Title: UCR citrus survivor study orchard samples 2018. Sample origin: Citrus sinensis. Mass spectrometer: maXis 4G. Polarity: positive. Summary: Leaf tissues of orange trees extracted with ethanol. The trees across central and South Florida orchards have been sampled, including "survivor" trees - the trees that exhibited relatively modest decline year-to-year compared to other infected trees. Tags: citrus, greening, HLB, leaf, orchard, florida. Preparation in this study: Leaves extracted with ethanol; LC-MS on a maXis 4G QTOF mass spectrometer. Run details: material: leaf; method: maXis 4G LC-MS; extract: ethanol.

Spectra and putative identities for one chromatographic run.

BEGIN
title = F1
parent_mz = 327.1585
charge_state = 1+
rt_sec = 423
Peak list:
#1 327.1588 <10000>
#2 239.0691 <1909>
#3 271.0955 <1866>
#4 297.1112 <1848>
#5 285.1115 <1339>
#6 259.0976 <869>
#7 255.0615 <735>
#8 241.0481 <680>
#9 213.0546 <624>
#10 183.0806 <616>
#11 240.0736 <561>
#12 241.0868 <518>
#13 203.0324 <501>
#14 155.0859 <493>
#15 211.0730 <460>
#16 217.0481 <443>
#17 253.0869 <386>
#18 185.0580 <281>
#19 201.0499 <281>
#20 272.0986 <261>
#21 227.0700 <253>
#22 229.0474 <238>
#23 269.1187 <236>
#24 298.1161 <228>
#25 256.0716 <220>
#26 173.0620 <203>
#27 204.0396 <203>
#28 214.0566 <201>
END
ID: Likely formula C20H22O4 ([M+H]+, ion C20H23O4+).
Peak formulas, by exact mass: 155.0859 = C12H11+ (loss of C8H12O4); 183.0806 = C13H11O+ (loss of C7H12O3); 213.0546 = C13H9O3+ (loss of C7H14O); 227.0700 = C14H11O3+ (loss of C6H12O); 239.0691 = C15H11O3+ (loss of C5H12O); 241.0481 = C14H9O4+ (loss of C6H14); 256.0716 = C15H12O4+•; 271.0955 = C16H15O4+ (loss of C4H8); 285.1115 = C17H17O4+ (loss of C3H6); 297.1112 = C18H17O4+ (loss of C2H6); 327.1588 = C20H23O4+ precursor
Candidates for C20H22O4 [M+H]+, with the chance of each: Dentatin, C=CC(C)(C)c1c2c(c(OC)c3ccc(=O)oc13)C=CC(C)(C)O2, p=0.29; C=CC(C)(C)c1c(OC)c2c(c3ccc(=O)oc13)OC(C)(C)C=C2, p=0.17; none of these, p=0.54

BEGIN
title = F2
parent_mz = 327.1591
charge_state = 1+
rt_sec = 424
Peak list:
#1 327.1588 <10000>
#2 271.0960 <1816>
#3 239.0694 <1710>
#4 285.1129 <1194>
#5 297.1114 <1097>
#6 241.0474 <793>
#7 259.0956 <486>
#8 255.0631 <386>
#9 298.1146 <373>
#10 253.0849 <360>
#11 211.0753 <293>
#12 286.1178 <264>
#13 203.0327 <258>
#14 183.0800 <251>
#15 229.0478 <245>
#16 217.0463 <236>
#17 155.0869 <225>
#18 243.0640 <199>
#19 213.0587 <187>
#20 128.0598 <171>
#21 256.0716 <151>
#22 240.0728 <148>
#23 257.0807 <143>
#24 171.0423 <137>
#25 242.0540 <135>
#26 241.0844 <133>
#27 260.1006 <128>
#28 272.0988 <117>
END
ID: Likely formula C20H22O4 ([M+H]+, ion C20H23O4+).
Peak formulas, by exact mass: 183.0800 = C13H11O+ (loss of C7H12O3); 203.0327 = C11H7O4+ (loss of C9H16); 211.0753 = C14H11O2+ (loss of C6H12O2); 239.0694 = C15H11O3+ (loss of C5H12O); 243.0640 = C14H11O4+ (loss of C6H12); 253.0849 = C16H13O3+ (loss of C4H10O); 257.0807 = C15H13O4+ (loss of C5H10); 259.0956 = C15H15O4+ (loss of C5H8); 271.0960 = C16H15O4+ (loss of C4H8); 297.1114 = C18H17O4+ (loss of C2H6); 327.1588 = C20H23O4+ precursor
Candidates for C20H22O4 [M+H]+, with the chance of each: Dentatin, C=CC(C)(C)c1c2c(c(OC)c3ccc(=O)oc13)C=CC(C)(C)O2, p=0.29; C=CC(C)(C)c1c(OC)c2c(c3ccc(=O)oc13)OC(C)(C)C=C2, p=0.17; none of these, p=0.54

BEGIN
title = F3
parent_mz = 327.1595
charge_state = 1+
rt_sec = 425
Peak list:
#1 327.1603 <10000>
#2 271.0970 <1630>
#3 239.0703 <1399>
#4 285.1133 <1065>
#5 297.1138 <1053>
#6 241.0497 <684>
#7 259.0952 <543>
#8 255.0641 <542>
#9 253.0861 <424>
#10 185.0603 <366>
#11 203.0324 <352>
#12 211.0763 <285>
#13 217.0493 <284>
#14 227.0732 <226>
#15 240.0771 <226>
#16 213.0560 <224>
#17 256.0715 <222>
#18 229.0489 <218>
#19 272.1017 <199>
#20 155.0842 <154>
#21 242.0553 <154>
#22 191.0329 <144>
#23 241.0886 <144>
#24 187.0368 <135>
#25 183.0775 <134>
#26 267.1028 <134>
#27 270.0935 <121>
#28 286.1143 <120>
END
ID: Likely formula C20H22O4 ([M+H]+, ion C20H23O4+).
Peak formulas, by exact mass: 185.0603 = C12H9O2+ (loss of C8H14O2); 191.0329 = C10H7O4+ (loss of C10H16); 217.0493 = C12H9O4+ (loss of C8H14); 229.0489 = C13H9O4+ (loss of C7H14); 239.0703 = C15H11O3+ (loss of C5H12O); 240.0771 = C15H12O3+•; 241.0497 = C14H9O4+ (loss of C6H14); 253.0861 = C16H13O3+ (loss of C4H10O); 255.0641 = C15H11O4+ (loss of C5H12); 259.0952 = C15H15O4+ (loss of C5H8); 271.0970 = C16H15O4+ (loss of C4H8); 327.1603 = C20H23O4+ precursor
Candidates for C20H22O4 [M+H]+, with the chance of each: Dentatin, C=CC(C)(C)c1c2c(c(OC)c3ccc(=O)oc13)C=CC(C)(C)O2, p=0.29; C=CC(C)(C)c1c(OC)c2c(c3ccc(=O)oc13)OC(C)(C)C=C2, p=0.17; none of these, p=0.54

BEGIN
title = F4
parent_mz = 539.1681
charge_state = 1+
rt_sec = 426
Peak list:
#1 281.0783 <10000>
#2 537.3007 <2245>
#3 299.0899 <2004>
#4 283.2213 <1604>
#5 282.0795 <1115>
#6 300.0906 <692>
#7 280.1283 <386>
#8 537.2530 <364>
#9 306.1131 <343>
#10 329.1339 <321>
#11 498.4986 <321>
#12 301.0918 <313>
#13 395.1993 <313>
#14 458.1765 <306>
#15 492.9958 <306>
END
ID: Composition C30H28NaO8+; not identified further.
Peak formulas, by exact mass: 281.0783 = C15H14NaO4+; 299.0899 = C17H15O5+

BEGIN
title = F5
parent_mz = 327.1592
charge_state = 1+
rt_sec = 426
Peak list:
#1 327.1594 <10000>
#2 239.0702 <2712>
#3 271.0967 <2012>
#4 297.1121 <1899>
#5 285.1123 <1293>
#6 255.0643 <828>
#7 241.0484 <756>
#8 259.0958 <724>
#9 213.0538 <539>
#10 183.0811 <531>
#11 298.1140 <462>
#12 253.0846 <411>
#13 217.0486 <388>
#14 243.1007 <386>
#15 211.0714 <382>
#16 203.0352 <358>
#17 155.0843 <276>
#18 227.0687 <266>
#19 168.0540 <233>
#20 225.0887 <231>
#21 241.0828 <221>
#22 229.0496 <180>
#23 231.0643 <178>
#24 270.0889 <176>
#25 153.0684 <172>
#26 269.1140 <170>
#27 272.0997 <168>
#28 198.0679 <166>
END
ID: Likely formula C20H22O4 ([M+H]+, ion C20H23O4+).
Peak formulas, by exact mass: 155.0843 = C12H11+ (loss of C8H12O4); 183.0811 = C13H11O+ (loss of C7H12O3); 213.0538 = C13H9O3+ (loss of C7H14O); 217.0486 = C12H9O4+ (loss of C8H14); 229.0496 = C13H9O4+ (loss of C7H14); 231.0643 = C13H11O4+ (loss of C7H12); 239.0702 = C15H11O3+ (loss of C5H12O); 241.0484 = C14H9O4+ (loss of C6H14); 243.1007 = C15H15O3+ (loss of C5H8O); 253.0846 = C16H13O3+ (loss of C4H10O); 255.0643 = C15H11O4+ (loss of C5H12); 259.0958 = C15H15O4+ (loss of C5H8); 271.0967 = C16H15O4+ (loss of C4H8); 285.1123 = C17H17O4+ (loss of C3H6); 297.1121 = C18H17O4+ (loss of C2H6)
Candidates for C20H22O4 [M+H]+, with the chance of each: Dentatin, C=CC(C)(C)c1c2c(c(OC)c3ccc(=O)oc13)C=CC(C)(C)O2, p=0.29; C=CC(C)(C)c1c(OC)c2c(c3ccc(=O)oc13)OC(C)(C)C=C2, p=0.17; none of these, p=0.54

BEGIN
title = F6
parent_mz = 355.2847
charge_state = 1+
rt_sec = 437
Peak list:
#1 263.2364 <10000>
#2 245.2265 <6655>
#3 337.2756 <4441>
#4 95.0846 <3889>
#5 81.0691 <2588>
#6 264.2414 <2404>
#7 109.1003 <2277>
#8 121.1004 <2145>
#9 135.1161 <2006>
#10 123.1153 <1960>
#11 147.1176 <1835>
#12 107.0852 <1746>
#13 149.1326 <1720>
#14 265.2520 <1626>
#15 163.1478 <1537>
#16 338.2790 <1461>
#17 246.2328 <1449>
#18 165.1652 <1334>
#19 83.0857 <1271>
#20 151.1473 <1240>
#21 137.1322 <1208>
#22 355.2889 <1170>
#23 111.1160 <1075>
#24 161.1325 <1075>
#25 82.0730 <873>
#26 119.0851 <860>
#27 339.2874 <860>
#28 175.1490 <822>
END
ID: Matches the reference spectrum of MG 18:2: C21H38O4, ion [M+H]+. The chain is known only by its carbons and double bonds.
Peak formulas, by exact mass: 81.0691 = C6H9+; 83.0857 = C6H11+; 95.0846 = C7H11+; 107.0852 = C8H11+; 109.1003 = C8H13+; 111.1160 = C8H15+; 119.0851 = C9H11+; 121.1004 = C9H13+; 135.1161 = C10H15+; 137.1322 = C10H17+; 149.1326 = C11H17+; 151.1473 = C11H19+; 161.1325 = C12H17+ (loss of C9H22O4); 163.1478 = C12H19+ (loss of C9H20O4); 245.2265 = C18H29+ (loss of C3H10O4); 263.2364 = C18H31O+ (loss of C3H8O3); 265.2520 = C18H33O+ (loss of C3H6O3)

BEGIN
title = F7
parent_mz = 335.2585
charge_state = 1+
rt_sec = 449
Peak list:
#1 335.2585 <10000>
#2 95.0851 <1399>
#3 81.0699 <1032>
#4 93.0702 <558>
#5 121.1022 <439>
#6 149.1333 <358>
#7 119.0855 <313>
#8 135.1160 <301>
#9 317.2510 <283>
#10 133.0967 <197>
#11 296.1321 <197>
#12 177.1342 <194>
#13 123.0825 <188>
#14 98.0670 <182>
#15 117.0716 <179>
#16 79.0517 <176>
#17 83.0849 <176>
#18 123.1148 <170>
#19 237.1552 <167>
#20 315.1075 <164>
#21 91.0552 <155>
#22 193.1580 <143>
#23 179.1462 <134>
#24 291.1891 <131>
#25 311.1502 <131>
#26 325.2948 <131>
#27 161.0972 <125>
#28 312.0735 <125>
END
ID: Composition C21H35O3+; not identified further.
Peak formulas, by exact mass: 81.0699 = C6H9+; 83.0849 = C6H11+; 93.0702 = C7H9+; 95.0851 = C7H11+; 119.0855 = C9H11+; 135.1160 = C10H15+; 193.1580 = C13H21O+ (loss of C8H14O2); 335.2585 = C21H35O3+ precursor

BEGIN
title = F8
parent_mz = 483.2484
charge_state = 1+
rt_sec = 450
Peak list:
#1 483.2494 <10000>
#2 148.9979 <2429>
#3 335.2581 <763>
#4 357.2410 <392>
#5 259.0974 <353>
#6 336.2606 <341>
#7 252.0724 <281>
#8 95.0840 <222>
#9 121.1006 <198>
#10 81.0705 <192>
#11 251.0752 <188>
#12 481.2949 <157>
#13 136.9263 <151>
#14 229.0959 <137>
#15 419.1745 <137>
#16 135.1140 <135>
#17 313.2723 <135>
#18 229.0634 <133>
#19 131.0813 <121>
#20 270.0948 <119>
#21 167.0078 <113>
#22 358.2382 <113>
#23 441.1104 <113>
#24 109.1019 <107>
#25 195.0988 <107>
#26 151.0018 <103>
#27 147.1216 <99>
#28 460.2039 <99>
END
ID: Likely formula C23H41O7P ([M+Na]+, ion C23H41NaO7P+). Class: Glycerophospholipids. Another ion of the same compound would help confirm this.
Peak formulas, by exact mass: 81.0705 = C6H9+; 109.1019 = C8H13+; 121.1006 = C9H13+; 148.9979 = C2H7NaO4P+; 167.0078 = C2H9NaO5P+; 195.0988 = C9H16NaO3+; 229.0959 = C9H19NaO3P+; 313.2723 = C19H37O3+ (loss of C4H4NaO4P); 335.2581 = C21H35O3+ (loss of C2H6NaO4P); 483.2494 = C23H41NaO7P+ precursor

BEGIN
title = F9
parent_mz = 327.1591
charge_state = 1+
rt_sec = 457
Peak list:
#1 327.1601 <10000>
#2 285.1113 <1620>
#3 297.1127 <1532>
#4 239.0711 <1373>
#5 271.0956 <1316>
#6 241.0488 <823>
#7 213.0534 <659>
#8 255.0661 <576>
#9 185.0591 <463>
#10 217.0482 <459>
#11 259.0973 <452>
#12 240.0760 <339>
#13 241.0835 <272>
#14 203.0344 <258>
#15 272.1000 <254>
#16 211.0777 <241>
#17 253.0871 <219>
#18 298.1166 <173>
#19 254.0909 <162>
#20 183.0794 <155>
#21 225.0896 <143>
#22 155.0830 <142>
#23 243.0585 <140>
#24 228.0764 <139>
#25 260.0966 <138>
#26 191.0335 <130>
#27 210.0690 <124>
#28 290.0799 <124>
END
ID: Likely formula C20H22O4 ([M+H]+, ion C20H23O4+).
Peak formulas, by exact mass: 183.0794 = C13H11O+ (loss of C7H12O3); 185.0591 = C12H9O2+ (loss of C8H14O2); 191.0335 = C10H7O4+ (loss of C10H16); 203.0344 = C11H7O4+ (loss of C9H16); 213.0534 = C13H9O3+ (loss of C7H14O); 217.0482 = C12H9O4+ (loss of C8H14); 225.0896 = C15H13O2+ (loss of C5H10O2); 241.0488 = C14H9O4+ (loss of C6H14); 271.0956 = C16H15O4+ (loss of C4H8); 285.1113 = C17H17O4+ (loss of C3H6)
Candidates for C20H22O4 [M+H]+, with the chance of each: Dentatin, C=CC(C)(C)c1c2c(c(OC)c3ccc(=O)oc13)C=CC(C)(C)O2, p=0.29; C=CC(C)(C)c1c(OC)c2c(c3ccc(=O)oc13)OC(C)(C)C=C2, p=0.17; none of these, p=0.54

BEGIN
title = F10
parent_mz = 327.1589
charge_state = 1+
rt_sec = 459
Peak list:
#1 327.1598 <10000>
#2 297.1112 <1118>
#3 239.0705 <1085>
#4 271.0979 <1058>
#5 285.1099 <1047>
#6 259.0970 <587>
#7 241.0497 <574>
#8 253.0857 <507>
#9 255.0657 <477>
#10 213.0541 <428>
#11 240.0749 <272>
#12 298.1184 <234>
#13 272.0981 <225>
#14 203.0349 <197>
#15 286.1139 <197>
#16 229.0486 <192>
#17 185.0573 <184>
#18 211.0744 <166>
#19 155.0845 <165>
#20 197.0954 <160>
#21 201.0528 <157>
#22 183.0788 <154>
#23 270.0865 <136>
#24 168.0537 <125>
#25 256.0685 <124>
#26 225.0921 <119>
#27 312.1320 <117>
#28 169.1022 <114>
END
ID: Likely formula C20H22O4 ([M+H]+, ion C20H23O4+).
Peak formulas, by exact mass: 155.0845 = C12H11+ (loss of C8H12O4); 197.0954 = C14H13O+ (loss of C6H10O3); 211.0744 = C14H11O2+ (loss of C6H12O2); 213.0541 = C13H9O3+ (loss of C7H14O); 229.0486 = C13H9O4+ (loss of C7H14); 239.0705 = C15H11O3+ (loss of C5H12O); 241.0497 = C14H9O4+ (loss of C6H14); 253.0857 = C16H13O3+ (loss of C4H10O); 259.0970 = C15H15O4+ (loss of C5H8); 297.1112 = C18H17O4+ (loss of C2H6); 327.1598 = C20H23O4+ precursor
Candidates for C20H22O4 [M+H]+, with the chance of each: Dentatin, C=CC(C)(C)c1c2c(c(OC)c3ccc(=O)oc13)C=CC(C)(C)O2, p=0.29; C=CC(C)(C)c1c(OC)c2c(c3ccc(=O)oc13)OC(C)(C)C=C2, p=0.17; none of these, p=0.54

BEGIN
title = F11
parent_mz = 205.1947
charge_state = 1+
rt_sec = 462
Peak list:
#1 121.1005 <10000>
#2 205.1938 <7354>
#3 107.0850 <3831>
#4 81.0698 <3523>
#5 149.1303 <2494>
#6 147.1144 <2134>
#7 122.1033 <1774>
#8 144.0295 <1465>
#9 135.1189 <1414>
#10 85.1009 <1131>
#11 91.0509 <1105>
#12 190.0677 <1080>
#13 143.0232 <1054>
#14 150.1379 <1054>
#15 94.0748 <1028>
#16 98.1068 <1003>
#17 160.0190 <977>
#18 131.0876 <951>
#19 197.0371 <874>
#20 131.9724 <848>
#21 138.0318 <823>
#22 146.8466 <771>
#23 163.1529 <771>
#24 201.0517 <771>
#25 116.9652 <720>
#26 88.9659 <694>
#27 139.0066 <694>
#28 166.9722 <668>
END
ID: Composition C15H25+; not identified further.
Peak formulas, by exact mass: 81.0698 = C6H9+ (loss of C9H16); 85.1009 = C6H13+ (loss of C9H12); 107.0850 = C8H11+ (loss of C7H14); 121.1005 = C9H13+ (loss of C6H12); 205.1938 = C15H25+ precursor

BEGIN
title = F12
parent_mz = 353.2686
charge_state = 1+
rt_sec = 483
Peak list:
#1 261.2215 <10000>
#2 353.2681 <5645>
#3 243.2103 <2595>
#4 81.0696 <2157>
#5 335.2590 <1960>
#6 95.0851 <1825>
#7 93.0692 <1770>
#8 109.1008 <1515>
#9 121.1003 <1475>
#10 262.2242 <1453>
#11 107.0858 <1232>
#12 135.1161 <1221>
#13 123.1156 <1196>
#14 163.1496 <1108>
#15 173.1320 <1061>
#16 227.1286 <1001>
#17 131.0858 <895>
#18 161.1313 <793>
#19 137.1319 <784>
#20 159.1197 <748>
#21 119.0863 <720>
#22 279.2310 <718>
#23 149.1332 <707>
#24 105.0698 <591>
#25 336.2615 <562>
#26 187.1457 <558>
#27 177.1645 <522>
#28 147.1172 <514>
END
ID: Likely formula C21H36O4 ([M+H]+, ion C21H37O4+).
Peak formulas, by exact mass: 81.0696 = C6H9+; 93.0692 = C7H9+; 95.0851 = C7H11+; 105.0698 = C8H9+; 107.0858 = C8H11+; 109.1008 = C8H13+; 119.0863 = C9H11+; 121.1003 = C9H13+; 123.1156 = C9H15+; 131.0858 = C10H11+; 135.1161 = C10H15+; 137.1319 = C10H17+; 147.1172 = C11H15+; 149.1332 = C11H17+; 161.1313 = C12H17+ (loss of C9H20O4); 173.1320 = C13H17+ (loss of C8H20O4); 243.2103 = C18H27+ (loss of C3H10O4); 261.2215 = C18H29O+ (loss of C3H8O3); 279.2310 = C18H31O2+ (loss of C3H6O2); 353.2681 = C21H37O4+ precursor

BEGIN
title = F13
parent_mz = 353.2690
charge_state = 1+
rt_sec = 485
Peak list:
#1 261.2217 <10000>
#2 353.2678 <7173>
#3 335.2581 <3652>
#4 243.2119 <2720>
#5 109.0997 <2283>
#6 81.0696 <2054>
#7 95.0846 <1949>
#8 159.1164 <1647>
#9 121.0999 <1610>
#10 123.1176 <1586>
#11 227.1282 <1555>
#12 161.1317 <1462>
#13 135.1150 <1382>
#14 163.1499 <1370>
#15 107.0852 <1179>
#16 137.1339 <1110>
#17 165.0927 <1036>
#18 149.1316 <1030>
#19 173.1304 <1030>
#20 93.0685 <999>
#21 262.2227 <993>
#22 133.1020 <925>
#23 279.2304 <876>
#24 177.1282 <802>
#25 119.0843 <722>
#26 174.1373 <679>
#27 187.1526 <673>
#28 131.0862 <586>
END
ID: Likely formula C21H36O4 ([M+H]+, ion C21H37O4+).
Peak formulas, by exact mass: 81.0696 = C6H9+; 95.0846 = C7H11+; 107.0852 = C8H11+; 123.1176 = C9H15+; 131.0862 = C10H11+; 149.1316 = C11H17+; 159.1164 = C12H15+ (loss of C9H22O4); 161.1317 = C12H17+ (loss of C9H20O4); 227.1282 = C12H19O4+ (loss of C9H18); 261.2217 = C18H29O+ (loss of C3H8O3); 279.2304 = C18H31O2+ (loss of C3H6O2); 335.2581 = C21H35O3+ (loss of H2O); 353.2678 = C21H37O4+ precursor

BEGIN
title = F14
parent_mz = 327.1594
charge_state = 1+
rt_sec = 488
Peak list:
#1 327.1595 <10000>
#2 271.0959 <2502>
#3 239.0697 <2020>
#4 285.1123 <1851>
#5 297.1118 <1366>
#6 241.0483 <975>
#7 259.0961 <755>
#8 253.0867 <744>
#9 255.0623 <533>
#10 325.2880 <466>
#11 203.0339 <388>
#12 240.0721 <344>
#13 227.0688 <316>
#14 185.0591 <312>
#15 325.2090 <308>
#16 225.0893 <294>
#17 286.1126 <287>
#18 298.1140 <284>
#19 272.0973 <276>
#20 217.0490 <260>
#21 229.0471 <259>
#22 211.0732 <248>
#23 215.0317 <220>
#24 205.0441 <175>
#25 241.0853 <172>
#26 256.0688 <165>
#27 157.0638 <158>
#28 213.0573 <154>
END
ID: Likely formula C20H22O4 ([M+H]+, ion C20H23O4+).
Peak formulas, by exact mass: 157.0638 = C11H9O+ (loss of C9H14O3); 185.0591 = C12H9O2+ (loss of C8H14O2); 203.0339 = C11H7O4+ (loss of C9H16); 217.0490 = C12H9O4+ (loss of C8H14); 239.0697 = C15H11O3+ (loss of C5H12O); 241.0483 = C14H9O4+ (loss of C6H14); 241.0853 = C15H13O3+ (loss of C5H10O); 259.0961 = C15H15O4+ (loss of C5H8); 271.0959 = C16H15O4+ (loss of C4H8); 285.1123 = C17H17O4+ (loss of C3H6); 297.1118 = C18H17O4+ (loss of C2H6); 327.1595 = C20H23O4+ precursor
Candidates for C20H22O4 [M+H]+, with the chance of each: Dentatin, C=CC(C)(C)c1c2c(c(OC)c3ccc(=O)oc13)C=CC(C)(C)O2, p=0.29; C=CC(C)(C)c1c(OC)c2c(c3ccc(=O)oc13)OC(C)(C)C=C2, p=0.17; none of these, p=0.54

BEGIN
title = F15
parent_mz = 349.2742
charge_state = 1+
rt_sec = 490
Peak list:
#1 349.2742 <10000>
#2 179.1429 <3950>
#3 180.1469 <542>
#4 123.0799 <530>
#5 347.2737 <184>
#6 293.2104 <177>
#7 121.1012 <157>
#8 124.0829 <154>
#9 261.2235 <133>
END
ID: Likely formula C22H36O3 ([M+H]+, ion C22H37O3+).
Peak formulas, by exact mass: 123.0799 = C8H11O+; 179.1429 = C12H19O+ (loss of C10H18O2); 293.2104 = C18H29O3+ (loss of C4H8); 349.2742 = C22H37O3+ precursor
Candidates for C22H36O3 [M+H]+, with the chance of each: 12,15-Epoxy-13,14-dimethyleicosa-10,12,14-trienoic acid, CCCCCc1oc(C=CCCCCCCCCC(=O)O)c(C)c1C, p=0.50; 10-(4-octylfuran-3-yl)dec-8-enoic acid, CCCCCCCCc1cocc1CC=CCCCCCCC(=O)O, p=0.04; none of these, p=0.46

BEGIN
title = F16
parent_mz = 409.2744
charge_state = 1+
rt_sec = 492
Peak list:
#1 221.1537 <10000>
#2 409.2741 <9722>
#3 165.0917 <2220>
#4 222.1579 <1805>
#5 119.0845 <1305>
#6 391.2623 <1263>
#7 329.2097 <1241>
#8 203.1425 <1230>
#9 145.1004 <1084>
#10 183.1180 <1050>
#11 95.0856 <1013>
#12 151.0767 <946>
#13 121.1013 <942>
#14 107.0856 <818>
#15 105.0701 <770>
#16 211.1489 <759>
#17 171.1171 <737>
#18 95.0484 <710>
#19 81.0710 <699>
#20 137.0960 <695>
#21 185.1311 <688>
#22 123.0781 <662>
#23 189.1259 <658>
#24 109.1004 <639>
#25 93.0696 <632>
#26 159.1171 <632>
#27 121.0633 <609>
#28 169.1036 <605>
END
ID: Composition C27H37O3+; not identified further.
Peak formulas, by exact mass: 93.0696 = C7H9+; 95.0484 = C6H7O+; 95.0856 = C7H11+; 105.0701 = C8H9+; 107.0856 = C8H11+; 109.1004 = C8H13+; 119.0845 = C9H11+; 121.1013 = C9H13+; 137.0960 = C9H13O+; 145.1004 = C11H13+; 159.1171 = C12H15+; 165.0917 = C10H13O2+; 171.1171 = C13H15+; 203.1425 = C14H19O+; 221.1537 = C14H21O2+ (loss of C13H16O); 329.2097 = C21H29O3+ (loss of C6H8); 391.2623 = C27H35O2+ (loss of H2O); 409.2741 = C27H37O3+ precursor

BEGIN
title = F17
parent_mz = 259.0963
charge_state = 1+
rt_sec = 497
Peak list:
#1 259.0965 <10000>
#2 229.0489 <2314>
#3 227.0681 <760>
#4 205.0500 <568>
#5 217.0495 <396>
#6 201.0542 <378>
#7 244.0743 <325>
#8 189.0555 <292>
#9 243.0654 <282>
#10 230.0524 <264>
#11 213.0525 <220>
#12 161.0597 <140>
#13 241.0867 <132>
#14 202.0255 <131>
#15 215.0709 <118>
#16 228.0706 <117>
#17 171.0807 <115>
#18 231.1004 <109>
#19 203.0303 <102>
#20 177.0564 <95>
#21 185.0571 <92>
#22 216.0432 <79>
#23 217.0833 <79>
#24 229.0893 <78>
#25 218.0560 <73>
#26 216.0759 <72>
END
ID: Likely formula C15H14O4 ([M+H]+, ion C15H15O4+).
Peak formulas, by exact mass: 161.0597 = C10H9O2+ (loss of C5H6O2); 171.0807 = C12H11O+ (loss of C3H4O3); 201.0542 = C12H9O3+ (loss of C3H6O); 205.0500 = C11H9O4+ (loss of C4H6); 217.0495 = C12H9O4+ (loss of C3H6); 229.0489 = C13H9O4+ (loss of C2H6); 231.1004 = C14H15O3+ (loss of CO); 243.0654 = C14H11O4+ (loss of CH4); 259.0965 = C15H15O4+ precursor
Candidates for C15H14O4 [M+H]+, with the chance of each: Xanthoxyletin, COc1c2c(cc3oc(=O)ccc13)OC(C)(C)C=C2, p=0.24; 5-Methoxyseselin, COc1cc2c(c3oc(=O)ccc13)C=CC(C)(C)O2, p=0.07; none of these, p=0.69

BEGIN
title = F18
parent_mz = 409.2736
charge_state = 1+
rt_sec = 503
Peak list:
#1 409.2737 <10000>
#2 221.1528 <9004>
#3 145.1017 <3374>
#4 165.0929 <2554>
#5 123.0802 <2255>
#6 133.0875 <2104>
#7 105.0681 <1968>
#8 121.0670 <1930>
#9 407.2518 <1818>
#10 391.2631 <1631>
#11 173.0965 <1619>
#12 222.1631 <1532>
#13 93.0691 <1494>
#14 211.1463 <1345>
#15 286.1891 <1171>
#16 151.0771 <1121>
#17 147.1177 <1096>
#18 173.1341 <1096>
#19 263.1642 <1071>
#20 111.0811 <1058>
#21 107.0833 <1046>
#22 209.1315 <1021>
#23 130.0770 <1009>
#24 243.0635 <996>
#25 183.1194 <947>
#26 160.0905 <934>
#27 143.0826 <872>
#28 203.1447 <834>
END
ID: Composition C27H37O3+; not identified further.
Peak formulas, by exact mass: 93.0691 = C7H9+; 111.0811 = C7H11O+; 123.0802 = C8H11O+; 130.0770 = C10H10+•; 145.1017 = C11H13+; 173.0965 = C12H13O+; 209.1315 = C16H17+; 221.1528 = C14H21O2+ (loss of C13H16O); 263.1642 = C16H23O3+ (loss of C11H14); 391.2631 = C27H35O2+ (loss of H2O); 409.2737 = C27H37O3+ precursor
Candidates for C27H36O3 [M+H]+, with the chance of each: CC1=C(C)C(=O)OC(CC2CCC3C4CC=C5CC=CC(=O)C5(C)C4CCC23C)C1, p=0.07; CC1=C(C)C(=O)OC(CC2CCC3C4C=CC5CC=CC(=O)C5(C)C4CCC23C)C1, p=0.06; none of these, p=0.87

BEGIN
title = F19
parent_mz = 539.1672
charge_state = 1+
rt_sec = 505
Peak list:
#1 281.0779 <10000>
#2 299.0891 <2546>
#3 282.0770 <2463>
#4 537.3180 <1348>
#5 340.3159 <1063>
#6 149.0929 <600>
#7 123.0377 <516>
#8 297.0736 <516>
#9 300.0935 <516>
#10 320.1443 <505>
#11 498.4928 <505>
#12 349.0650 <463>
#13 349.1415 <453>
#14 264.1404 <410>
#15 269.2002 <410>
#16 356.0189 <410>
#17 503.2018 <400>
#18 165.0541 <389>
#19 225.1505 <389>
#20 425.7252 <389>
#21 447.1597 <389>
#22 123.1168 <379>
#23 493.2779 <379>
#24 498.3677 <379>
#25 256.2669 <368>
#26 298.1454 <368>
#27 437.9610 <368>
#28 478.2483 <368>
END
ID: Composition C30H28NaO8+; not identified further.
Peak formulas, by exact mass: 149.0929 = C8H14NaO+; 281.0779 = C15H14NaO4+; 297.0736 = C15H14NaO5+; 299.0891 = C15H16NaO5+; 349.1415 = C20H22NaO4+ (loss of C10H6O4)

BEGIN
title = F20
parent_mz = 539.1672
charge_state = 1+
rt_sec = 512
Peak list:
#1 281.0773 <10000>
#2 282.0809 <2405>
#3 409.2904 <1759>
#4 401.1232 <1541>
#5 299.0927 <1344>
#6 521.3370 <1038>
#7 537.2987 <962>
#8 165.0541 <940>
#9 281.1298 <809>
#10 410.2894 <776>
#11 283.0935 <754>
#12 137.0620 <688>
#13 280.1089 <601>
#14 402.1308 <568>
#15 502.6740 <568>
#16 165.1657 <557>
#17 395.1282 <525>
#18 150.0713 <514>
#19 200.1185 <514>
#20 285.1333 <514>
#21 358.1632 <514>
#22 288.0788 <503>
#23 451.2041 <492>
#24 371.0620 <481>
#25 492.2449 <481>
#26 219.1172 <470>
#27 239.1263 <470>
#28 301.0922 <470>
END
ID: Composition C30H28NaO8+; not identified further.
Peak formulas, by exact mass: 165.0541 = C9H9O3+; 219.1172 = C17H15+; 281.0773 = C15H14NaO4+; 283.0935 = C15H16NaO4+; 285.1333 = C14H21O6+; 301.0922 = C13H17O8+; 395.1282 = C26H19O4+ (loss of C4H9NaO4); 401.1232 = C21H21O8+ (loss of C9H7Na)
